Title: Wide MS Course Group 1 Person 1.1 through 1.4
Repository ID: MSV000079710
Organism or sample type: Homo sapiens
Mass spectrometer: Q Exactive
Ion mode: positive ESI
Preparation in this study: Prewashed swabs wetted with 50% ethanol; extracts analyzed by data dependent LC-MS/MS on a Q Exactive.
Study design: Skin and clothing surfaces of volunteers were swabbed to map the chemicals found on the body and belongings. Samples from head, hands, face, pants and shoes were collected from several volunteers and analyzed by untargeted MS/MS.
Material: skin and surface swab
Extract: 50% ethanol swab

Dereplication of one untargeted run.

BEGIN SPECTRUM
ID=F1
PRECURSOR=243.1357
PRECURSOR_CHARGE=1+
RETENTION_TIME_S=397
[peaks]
  202.1086=100.0 [C10H12N5+ loss of C2H3N]
  161.0820=83.1 [C8H9N4+ loss of C4H6N2]
  220.1191=56.6
  243.1357=36.7 [precursor]
  226.1837=34.2
  179.0928=24.1
  203.1140=11.7
  120.0573=10.6
  134.0730=10.2
  162.0898=10.0
  163.0998=9.8
  122.0731=9.8
  201.1161=9.2
  136.0886=8.3
  110.0728=8.1
  135.0682=7.9
  81.0460=7.8
  180.1765=7.5
END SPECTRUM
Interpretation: The ion is C12H15N6+. Another ion of the same compound would help confirm this. (p = 0.95)

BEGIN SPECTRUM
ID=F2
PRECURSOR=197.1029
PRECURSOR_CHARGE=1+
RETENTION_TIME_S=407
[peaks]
  151.0979=100.0 [C7H11N4+ loss of CH2O2]
  110.0716=95.1 [C5H8N3+ loss of C3H5NO2]
  179.0925=65.4 [C8H11N4O+ loss of H2O]
  112.0873=64.3 [C5H10N3+ loss of C3H3NO2]
  155.0927=53.5 [C6H11N4O+ loss of C2H2O]
  137.0840=50.7
  111.0919=48.9 [C6H11N2+ loss of C2H2N2O2]
  138.1043=38.1
  153.1153=34.1
  197.1060=32.7
  85.0765=31.5 [C4H9N2+ loss of C4H4N2O2]
  113.0828=31.3 [C4H9N4+ loss of C4H4O2]
  97.0765=28.3 [C5H9N2+ loss of C3H4N2O2]
  100.0771=23.7
  158.0587=21.7
  83.0617=20.2
  114.1041=19.8
  155.0700=18.5
END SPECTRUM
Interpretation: Likely formula C8H12N4O2 ([M+H]+, ion C8H13N4O2+). (p = 0.84).
Candidates for C8H12N4O2 [M+H]+, with the chance of each: 2-acetamido-3-(1H-imidazol-5-yl)propanamide, CC(=O)NC(Cc1cnc[nH]1)C(N)=O, p=9%; N-acetyl-2-amino-3-(1H-imidazol-5-yl)propanamide, CC(=O)NC(=O)C(N)Cc1cnc[nH]1, p=6%; CC(=N)NC(Cc1cnc[nH]1)C(=O)O (in silico), p=3%; not listed, p=82%

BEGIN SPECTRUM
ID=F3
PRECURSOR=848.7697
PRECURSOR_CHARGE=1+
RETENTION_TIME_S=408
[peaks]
  575.5026=100.0 [C37H67O4+]
  551.5046=45.7 [C35H67O4+]
  95.0859=40.6 [C7H11+]
  576.5062=40.1
  81.0704=28.5 [C6H9+]
  355.0708=27.5
  109.1016=27.0 [C8H13+]
  577.5258=19.2
  552.5146=15.5
  83.0869=14.8
  123.1184=14.1
  285.0140=13.4
  299.0656=13.2
  91.0584=11.9
  85.1020=11.0 [C6H13+]
  549.4937=7.9
  359.0339=7.3
  97.1025=6.8
END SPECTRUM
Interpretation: Level 3: TG 50:2 | C53H98O6 | [M+NH4]+.

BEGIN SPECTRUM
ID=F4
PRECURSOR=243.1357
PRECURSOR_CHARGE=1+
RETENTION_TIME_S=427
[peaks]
  202.1085=100.0 [C10H12N5+ loss of C2H3N]
  161.0821=82.8 [C8H9N4+ loss of C4H6N2]
  220.1193=63.7
  243.1367=32.7 [precursor]
  226.1836=25.1
  179.0927=22.9
  136.0887=13.2
  107.9683=11.4
  221.1257=10.7
  203.1131=10.5
  120.0572=10.5
  110.0726=10.1
  163.0996=9.8
  201.1154=9.6
  175.1002=9.2
  142.1608=9.1
  95.0616=8.9
  134.0728=8.8
END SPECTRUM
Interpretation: The ion is C12H15N6+. Another ion of the same compound would help confirm this. (p = 0.95)

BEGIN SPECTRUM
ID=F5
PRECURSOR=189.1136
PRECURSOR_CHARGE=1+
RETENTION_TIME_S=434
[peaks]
  149.0819=100.0 [C7H9N4+ loss of C3H4]
  148.0867=75.0 [C8H10N3+ loss of C2H3N]
  189.1134=67.9 [precursor]
  107.0607=59.0 [C6H7N2+ loss of C4H6N2]
  80.0500=18.0 [C5H6N+ loss of C5H7N3]
  108.0562=17.8 [C5H6N3+ loss of C5H7N]
  124.0870=17.4 [C6H10N3+ loss of C4H3N]
  150.0895=14.6 [C7H10N4+•]
  167.0065=14.1
  147.0662=13.9 [C7H7N4+ loss of C3H6]
  122.0714=12.6 [C6H8N3+ loss of C4H5N]
  173.0821=12.2 [C9H9N4+ loss of CH4]
  163.0976=9.5 [C8H11N4+ loss of C2H2]
  110.0715=7.4 [C5H8N3+ loss of C5H5N]
  81.0452=6.6 [C4H5N2+ loss of C6H8N2]
  148.9961=5.3
  111.0795=5.1
  109.0762=4.7 [C6H9N2+ loss of C4H4N2]
END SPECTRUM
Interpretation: Best ion formula, uncertain: C10H13N4+. (p = 0.88)
